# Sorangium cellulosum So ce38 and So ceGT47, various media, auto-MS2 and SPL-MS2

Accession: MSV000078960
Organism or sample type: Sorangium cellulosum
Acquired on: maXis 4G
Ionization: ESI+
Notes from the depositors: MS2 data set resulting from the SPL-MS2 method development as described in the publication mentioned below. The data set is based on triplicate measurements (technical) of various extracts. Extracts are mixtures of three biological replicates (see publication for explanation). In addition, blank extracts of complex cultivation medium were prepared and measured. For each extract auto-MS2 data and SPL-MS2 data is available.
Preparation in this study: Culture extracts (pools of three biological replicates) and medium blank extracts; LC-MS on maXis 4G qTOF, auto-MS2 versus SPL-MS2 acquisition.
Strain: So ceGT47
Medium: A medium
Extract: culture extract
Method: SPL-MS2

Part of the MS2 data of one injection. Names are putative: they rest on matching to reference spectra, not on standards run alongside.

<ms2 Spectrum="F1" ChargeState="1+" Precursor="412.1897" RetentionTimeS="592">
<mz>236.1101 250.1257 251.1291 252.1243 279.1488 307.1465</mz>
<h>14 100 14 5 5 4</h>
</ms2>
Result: Fragments: 279.1488 C18H19N2O+, 252.1243 C13H18NO4+, 250.1257 C14H20NOS+, 236.1101 C13H18NOS+. C19H29N3O5S, seen as [M+H]+. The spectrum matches Lipothiazole D, C(C)(C)CCCCCc1nc(C=CC(=O)NCC(=O)NC(CO)C(=O)O)cs1 (MSI level 2). The spectrum does not separate it from CC(C)CCCCCc1nc(CCC(=O)N=CC(=O)NC(CO)C(=O)O)cs1.

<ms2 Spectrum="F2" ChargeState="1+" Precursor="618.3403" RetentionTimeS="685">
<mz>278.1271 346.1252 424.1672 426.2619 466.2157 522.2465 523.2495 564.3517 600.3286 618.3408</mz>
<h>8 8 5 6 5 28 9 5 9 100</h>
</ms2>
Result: Main product ions: 600.3286 C36H41F3N5+, 564.3517 C36H43FN5+, 522.2465 C29H31F3N5O+, 346.1252 C17H15F3N5+. Level 4: C36H42F3N5O | [M+H]+.

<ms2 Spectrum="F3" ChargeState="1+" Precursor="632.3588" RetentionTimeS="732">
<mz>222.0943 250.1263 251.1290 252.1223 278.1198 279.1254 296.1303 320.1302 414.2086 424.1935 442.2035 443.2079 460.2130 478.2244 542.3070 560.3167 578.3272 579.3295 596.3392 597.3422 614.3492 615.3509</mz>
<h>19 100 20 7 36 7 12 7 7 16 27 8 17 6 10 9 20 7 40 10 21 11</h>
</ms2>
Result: Assigned ions: 596.3392 C35H50NO5S+, 250.1263 C14H20NOS+. C35H54NO7S+; most likely C35H53NO7S as [M+H]+. No structure assigned. Likely class: Azoles. (p = 0.96)

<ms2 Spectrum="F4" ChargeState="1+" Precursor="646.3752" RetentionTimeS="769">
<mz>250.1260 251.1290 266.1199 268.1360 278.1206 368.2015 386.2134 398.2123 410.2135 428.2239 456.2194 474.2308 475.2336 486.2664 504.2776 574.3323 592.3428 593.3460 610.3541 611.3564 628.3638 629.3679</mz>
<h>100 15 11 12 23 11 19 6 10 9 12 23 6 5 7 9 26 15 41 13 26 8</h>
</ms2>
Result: Fragments: 628.3638 C36H54NO6S+, 610.3541 C36H52NO5S+, 592.3428 C36H50NO4S+, 474.2308 C26H36NO5S+, 278.1206 C15H20NO2S+, 250.1260 C14H20NOS+. Level 3: related to the [M+H]+ ion of Thuggacin B, CC=C(C)C=C(C)C(O)C(C)C(O)C1OC(=O)C(CCCCCC)=Cc2csc(n2)C(C)C(O)CC(O)C=CC=CCC1O, with +CH2 (+14.0157 Da). Likely C36H55NO7S, observed as [M+H]+. Most simply one more CH2 (methylated form or homolog), position undetermined.

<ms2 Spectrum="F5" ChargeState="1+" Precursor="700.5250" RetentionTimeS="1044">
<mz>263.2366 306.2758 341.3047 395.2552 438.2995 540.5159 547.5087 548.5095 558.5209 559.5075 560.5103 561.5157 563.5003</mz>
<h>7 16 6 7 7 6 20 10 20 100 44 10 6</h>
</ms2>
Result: Assigned ions: 559.5075 C37H67O3+, 547.5087 C36H67O3+, 395.2552 C19H40O6P+, 263.2366 C18H31O+. Composition C39H75NO7P+; not identified further. (p = 0.98)

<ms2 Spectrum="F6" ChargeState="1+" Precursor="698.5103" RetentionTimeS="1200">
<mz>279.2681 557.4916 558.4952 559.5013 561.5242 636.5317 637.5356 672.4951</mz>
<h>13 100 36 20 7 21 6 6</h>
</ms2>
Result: Peaks explained: 672.4951 C37H71NO7P+, 561.5242 C37H69O3+, 557.4916 C37H65O3+, 279.2681 C19H35O+. Composition C39H73NO7P+; not identified further. (p = 0.96)

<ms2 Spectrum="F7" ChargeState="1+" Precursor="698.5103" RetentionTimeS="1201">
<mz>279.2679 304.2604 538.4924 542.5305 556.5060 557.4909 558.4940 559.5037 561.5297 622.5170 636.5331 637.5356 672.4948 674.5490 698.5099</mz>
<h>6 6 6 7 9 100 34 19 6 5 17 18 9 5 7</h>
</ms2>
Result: Fragments: 672.4948 C37H71NO7P+, 557.4909 C37H65O3+, 542.5305 C37H68NO+, 279.2679 C19H35O+. Composition C39H73NO7P+; not identified further. (p = 0.96)
